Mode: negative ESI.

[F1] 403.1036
s over 40%:
403.1033 [C20H19O9- precursor]
m 10 to 40%:
327.0874 [C18H15O6- (C2H4O3 lost)] 299.0923 [C17H15O5-] 61.9883
w up to 10%:
203.0351 [C11H7O4-] 287.0560 [C15H11O6-] 375.1084 [C19H19O8- (CO lost)] 204.0426 [C11H8O4-•] 189.0193 227.0353 [C13H7O4-] 343.0823 [C18H15O7- (C2H4O2 lost)] 371.0770 [C19H15O8- (CH4O lost)] 59.0138 [C2H3O2-] 229.0508 [C13H9O4-]
Call: Composition C20H19O9-; not identified further. Confidence 1.00. Energy setting: 27.5.

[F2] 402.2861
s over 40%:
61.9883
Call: Composition C21H40NO6-; not identified further. Confidence 0.91. Energy setting: 27.5.

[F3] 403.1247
s over 40%:
403.1245 [C17H23O11- precursor]
m 10 to 40%:
169.0145 [C7H5O5-] 125.0246 [C6H5O3-] 123.0090 151.0039
w up to 10%:
181.0873 [C10H13O3-] 109.0296 [C6H5O2-] 59.0138 [C2H3O2-] 71.0139 [C3H3O2-] 101.0246 [C4H5O3-] 139.0039 168.0066 [C7H4O5-•] 140.0119 [C6H4O4-•] 180.0792 [C10H12O3-•]
Call: Composition C17H23O11-; not identified further. Confidence 1.00. Energy setting: 27.5.

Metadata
Source given for the study: Quercus aliena var. acutiserrata
Instrument: Q Exactive
Title: Reference metabolome of Quercus aliena var. acutiserrata, several tissues, redundant spectra removed
